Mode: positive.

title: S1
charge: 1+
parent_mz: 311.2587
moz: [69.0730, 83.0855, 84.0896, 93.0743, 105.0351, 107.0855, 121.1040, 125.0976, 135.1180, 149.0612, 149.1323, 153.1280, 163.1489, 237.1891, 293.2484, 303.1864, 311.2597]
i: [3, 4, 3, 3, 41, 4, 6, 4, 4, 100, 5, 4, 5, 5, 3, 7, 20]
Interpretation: The ion is best explained as C19H35O3+. RT 7.7 min.
Fragment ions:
105.0351 = C7H5O+
107.0855 = C8H11+
135.1180 = C10H15+ (C9H20O3 lost)
149.1323 = C11H17+ (C8H18O3 lost)
163.1489 = C12H19+ (C7H16O3 lost)
311.2597 = C19H35O3+ (precursor)

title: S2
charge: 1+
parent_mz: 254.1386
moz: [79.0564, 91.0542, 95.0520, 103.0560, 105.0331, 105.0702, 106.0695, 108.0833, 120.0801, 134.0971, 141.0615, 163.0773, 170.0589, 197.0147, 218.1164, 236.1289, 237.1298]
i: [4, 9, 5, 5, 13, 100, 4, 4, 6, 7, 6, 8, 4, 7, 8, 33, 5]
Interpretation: Likely formula C13H19NO4 ([M+H]+, ion C13H20NO4+). Class: Benzene and substituted derivatives. Estimated probability 0.93. RT 0.9 min.
Fragment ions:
79.0564 = C6H7+ (C7H13NO4 lost)
91.0542 = C7H7+ (C6H13NO4 lost)
103.0560 = C8H7+ (C5H13NO4 lost)
105.0331 = C7H5O+ (C6H15NO3 lost)
105.0702 = C8H9+ (C5H11NO4 lost)
120.0801 = C8H10N+ (C5H10O4 lost)
134.0971 = C9H12N+ (C4H8O4 lost)
163.0773 = C10H11O2+ (C3H9NO2 lost)
218.1164 = C13H16NO2+ (2 H2O lost)
236.1289 = C13H18NO3+ (H2O lost)

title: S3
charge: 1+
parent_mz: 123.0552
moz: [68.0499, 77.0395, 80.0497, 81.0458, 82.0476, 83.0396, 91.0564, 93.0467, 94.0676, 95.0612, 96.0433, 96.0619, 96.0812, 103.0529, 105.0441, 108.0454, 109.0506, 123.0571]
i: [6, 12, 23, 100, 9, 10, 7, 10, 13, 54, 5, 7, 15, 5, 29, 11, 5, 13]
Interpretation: The ion is C6H7N2O+. Estimated probability 1.00. RT 0.3 min.
Fragment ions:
68.0499 = C4H6N+ (C2HNO lost)
80.0497 = C5H6N+ (HNCO lost)
81.0458 = C4H5N2+ (C2H2O lost)
93.0467 = C5H5N2+ (CH2O lost)
95.0612 = C5H7N2+ (CO lost)
96.0433 = C5H6NO+ (HCN lost)
105.0441 = C6H5N2+ (H2O lost)
123.0571 = C6H7N2O+ (precursor)

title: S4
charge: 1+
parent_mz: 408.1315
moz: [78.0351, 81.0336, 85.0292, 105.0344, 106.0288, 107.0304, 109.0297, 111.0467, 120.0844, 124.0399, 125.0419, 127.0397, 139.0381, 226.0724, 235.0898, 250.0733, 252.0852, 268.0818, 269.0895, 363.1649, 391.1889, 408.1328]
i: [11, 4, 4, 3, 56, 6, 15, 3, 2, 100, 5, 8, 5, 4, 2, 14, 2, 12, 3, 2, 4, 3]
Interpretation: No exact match. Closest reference: Poliothrysoside, O=C(OCC1OC(Oc2ccc(O)cc2CO)C(O)C(O)C1O)c1ccccc1 ([M+H]+ 407.1337), shifted by +0.9952 (+N -CH). Formula C19H21NO9, [M+H]+. The scaffold is a hypothesis. RT 2.8 min.
Fragment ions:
78.0351 = C5H4N+
81.0336 = C5H5O+
85.0292 = C4H5O2+
105.0344 = C7H5O+
106.0288 = C6H4NO+
109.0297 = C6H5O2+
124.0399 = C6H6NO2+
127.0397 = C6H7O3+
250.0733 = C12H12NO5+ (C7H10O4 lost)
268.0818 = C12H14NO6+ (C7H8O3 lost)
269.0895 = C9H17O9+ (C10H5N lost)
408.1328 = C19H22NO9+ (precursor)

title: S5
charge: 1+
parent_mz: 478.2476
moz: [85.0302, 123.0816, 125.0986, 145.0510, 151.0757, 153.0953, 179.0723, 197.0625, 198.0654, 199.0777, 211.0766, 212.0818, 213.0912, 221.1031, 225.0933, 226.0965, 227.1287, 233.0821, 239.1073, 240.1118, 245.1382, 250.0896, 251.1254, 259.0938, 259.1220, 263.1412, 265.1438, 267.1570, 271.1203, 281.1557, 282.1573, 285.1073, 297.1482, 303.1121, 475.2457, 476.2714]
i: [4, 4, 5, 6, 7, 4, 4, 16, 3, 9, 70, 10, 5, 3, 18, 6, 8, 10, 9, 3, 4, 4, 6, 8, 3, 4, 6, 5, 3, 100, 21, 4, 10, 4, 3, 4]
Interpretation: Likely formula C25H32O8 ([M+NH4]+, ion C25H36NO8+). Estimated probability 0.95. RT 4.3 min.
Fragment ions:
85.0302 = C4H5O2+
123.0816 = C8H11O+
125.0986 = C8H13O+
145.0510 = C6H9O4+
151.0757 = C9H11O2+
197.0625 = C13H9O2+
199.0777 = C13H11O2+
211.0766 = C14H11O2+
213.0912 = C14H13O2+
225.0933 = C15H13O2+
227.1287 = C12H19O4+
233.0821 = C13H13O4+
239.1073 = C16H15O2+
245.1382 = C12H21O5+
250.0896 = C16H12NO2+
265.1438 = C15H21O4+
281.1557 = C19H21O2+ (C6H15NO6 lost)
297.1482 = C19H21O3+ (C6H15NO5 lost)

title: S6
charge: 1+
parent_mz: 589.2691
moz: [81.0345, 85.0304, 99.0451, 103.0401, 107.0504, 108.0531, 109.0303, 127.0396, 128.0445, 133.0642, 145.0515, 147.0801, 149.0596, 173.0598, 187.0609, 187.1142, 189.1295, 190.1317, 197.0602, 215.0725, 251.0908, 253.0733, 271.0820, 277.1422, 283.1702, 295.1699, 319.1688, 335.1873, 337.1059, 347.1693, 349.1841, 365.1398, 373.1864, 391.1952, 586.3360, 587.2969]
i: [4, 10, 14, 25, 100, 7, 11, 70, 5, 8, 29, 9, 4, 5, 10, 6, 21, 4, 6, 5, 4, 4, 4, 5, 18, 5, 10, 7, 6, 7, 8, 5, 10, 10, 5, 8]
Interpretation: The ion is C31H41O11+. Estimated probability 0.92. RT 4.4 min.
Fragment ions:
81.0345 = C5H5O+
85.0304 = C4H5O2+
99.0451 = C5H7O2+
103.0401 = C4H7O3+
107.0504 = C7H7O+
109.0303 = C6H5O2+
127.0396 = C6H7O3+
133.0642 = C9H9O+
145.0515 = C6H9O4+
147.0801 = C10H11O+
149.0596 = C9H9O2+
173.0598 = C11H9O2+
187.0609 = C8H11O5+
187.1142 = C13H15O+
189.1295 = C13H17O+
197.0602 = C13H9O2+
215.0725 = C13H11O3+
253.0733 = C12H13O6+
271.0820 = C12H15O7+
277.1422 = C16H21O4+
283.1702 = C19H23O2+
295.1699 = C20H23O2+
319.1688 = C22H23O2+
335.1873 = C19H27O5+
337.1059 = C20H17O5+
365.1398 = C22H21O5+
373.1864 = C18H29O8+

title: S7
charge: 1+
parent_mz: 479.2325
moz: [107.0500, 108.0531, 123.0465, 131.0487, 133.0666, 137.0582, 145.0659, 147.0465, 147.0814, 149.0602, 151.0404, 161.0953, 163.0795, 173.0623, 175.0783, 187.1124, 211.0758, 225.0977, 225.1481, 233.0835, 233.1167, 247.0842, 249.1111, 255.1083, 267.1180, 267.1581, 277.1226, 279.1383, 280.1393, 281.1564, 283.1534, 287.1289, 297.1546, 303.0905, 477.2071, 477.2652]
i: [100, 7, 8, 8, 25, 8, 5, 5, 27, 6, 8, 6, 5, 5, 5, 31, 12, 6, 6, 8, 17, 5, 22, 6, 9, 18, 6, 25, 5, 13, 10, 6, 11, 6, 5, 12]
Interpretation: Likely formula C25H34O9 ([M+H]+, ion C25H35O9+). Estimated probability 0.90. RT 3.6 min.
Chance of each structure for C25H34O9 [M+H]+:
OCC1OC(OC(CCc2ccc(O)cc2)CC(O)CCc2ccc(O)cc2)C(O)C(O)C1O: 9%
OCC1OC(OC(CCCCc2ccc(O)c(O)c2)CCc2ccc(O)cc2)C(O)C(O)C1O: 4%
something else: 87%
Fragment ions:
107.0500 = C7H7O+
123.0465 = C7H7O2+
131.0487 = C9H7O+
133.0666 = C9H9O+
145.0659 = C10H9O+
147.0465 = C9H7O2+
147.0814 = C10H11O+
149.0602 = C9H9O2+
151.0404 = C8H7O3+
161.0953 = C11H13O+
173.0623 = C11H9O2+
175.0783 = C11H11O2+
187.1124 = C13H15O+
211.0758 = C14H11O2+
225.0977 = C8H17O7+
225.1481 = C13H21O3+
233.0835 = C13H13O4+
233.1167 = C14H17O3+
247.0842 = C10H15O7+
249.1111 = C14H17O4+
255.1083 = C9H19O8+
267.1581 = C15H23O4+
281.1564 = C19H21O2+ (C6H14O7 lost)
283.1534 = C15H23O5+ (C10H12O4 lost)
287.1289 = C17H19O4+ (C8H16O5 lost)
297.1546 = C12H25O8+ (C13H10O lost)
303.0905 = C16H15O6+ (C9H20O3 lost)

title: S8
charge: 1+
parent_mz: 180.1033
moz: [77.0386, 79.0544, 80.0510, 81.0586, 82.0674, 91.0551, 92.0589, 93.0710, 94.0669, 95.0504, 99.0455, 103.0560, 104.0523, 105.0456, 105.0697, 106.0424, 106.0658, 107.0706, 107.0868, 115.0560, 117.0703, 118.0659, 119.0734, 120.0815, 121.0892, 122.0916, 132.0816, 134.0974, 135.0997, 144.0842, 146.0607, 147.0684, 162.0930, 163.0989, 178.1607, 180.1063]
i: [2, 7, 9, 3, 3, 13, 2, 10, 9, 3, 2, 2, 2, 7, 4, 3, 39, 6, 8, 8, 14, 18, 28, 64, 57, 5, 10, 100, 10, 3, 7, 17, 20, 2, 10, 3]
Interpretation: Likely formula C10H13NO2 ([M+H]+, ion C10H14NO2+). Estimated probability 0.90. RT 3.7 min.
Fragment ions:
79.0544 = C6H7+ (C4H7NO2 lost)
80.0510 = C5H6N+ (C5H8O2 lost)
91.0551 = C7H7+ (C3H7NO2 lost)
93.0710 = C7H9+ (C3H5NO2 lost)
94.0669 = C6H8N+ (C4H6O2 lost)
105.0697 = C8H9+ (C2H5NO2 lost)
106.0658 = C7H8N+ (C3H6O2 lost)
107.0868 = C8H11+ (C2H3NO2 lost)
115.0560 = C9H7+ (CH7NO2 lost)
117.0703 = C9H9+ (CH5NO2 lost)
118.0659 = C8H8N+ (C2H6O2 lost)
120.0815 = C8H10N+ (C2H4O2 lost)
132.0816 = C9H10N+ (CH4O2 lost)
134.0974 = C9H12N+ (CH2O2 lost)
146.0607 = C9H8NO+ (CH6O lost)
162.0930 = C10H12NO+ (H2O lost)

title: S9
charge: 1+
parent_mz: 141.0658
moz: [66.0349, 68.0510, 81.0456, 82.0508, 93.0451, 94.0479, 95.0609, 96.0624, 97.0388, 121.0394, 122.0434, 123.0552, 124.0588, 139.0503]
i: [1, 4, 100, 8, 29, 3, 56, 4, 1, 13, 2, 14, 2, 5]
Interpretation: The ion is C6H9N2O2+. Class: Azoles. Estimated probability 1.00. RT 0.3 min.
Fragment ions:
68.0510 = C4H6N+ (C2H3NO2 lost)
81.0456 = C4H5N2+ (C2H4O2 lost)
93.0451 = C5H5N2+ (CH4O2 lost)
95.0609 = C5H7N2+ (CH2O2 lost)
123.0552 = C6H7N2O+ (H2O lost)

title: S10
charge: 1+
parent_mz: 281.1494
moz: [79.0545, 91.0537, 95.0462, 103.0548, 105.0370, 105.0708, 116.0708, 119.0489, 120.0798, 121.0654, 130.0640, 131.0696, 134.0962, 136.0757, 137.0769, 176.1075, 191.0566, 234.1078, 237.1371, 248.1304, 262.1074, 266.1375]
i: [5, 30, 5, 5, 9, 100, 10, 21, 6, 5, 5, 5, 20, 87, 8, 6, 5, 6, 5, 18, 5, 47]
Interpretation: Likely formula C14H20N2O4 ([M+H]+, ion C14H21N2O4+). Class: Carboxylic acids and derivatives. Estimated probability 0.97. RT 0.7 min.
Fragment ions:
79.0545 = C6H7+
91.0537 = C7H7+ (C7H14N2O4 lost)
103.0548 = C8H7+ (C6H14N2O4 lost)
105.0708 = C8H9+ (C6H12N2O4 lost)
116.0708 = C5H10NO2+ (C9H11NO2 lost)
119.0489 = C8H7O+ (C6H14N2O3 lost)
120.0798 = C8H10N+ (C6H11NO4 lost)
121.0654 = C8H9O+ (C6H12N2O3 lost)
130.0640 = C9H8N+ (C5H13NO4 lost)
131.0696 = C6H11O3+ (C8H10N2O lost)
134.0962 = C9H12N+ (C5H9NO4 lost)
136.0757 = C8H10NO+ (C6H11NO3 lost)
176.1075 = C11H14NO+ (C3H7NO3 lost)

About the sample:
Species: Homo sapiens
Instrument: maXis
Preparation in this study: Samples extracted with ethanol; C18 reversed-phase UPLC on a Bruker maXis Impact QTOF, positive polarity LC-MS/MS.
Method: C18 RP-UPLC maXis Impact positive mode
Material: oral cavity swab
Clinical group: healthy late preterm infant
MassIVE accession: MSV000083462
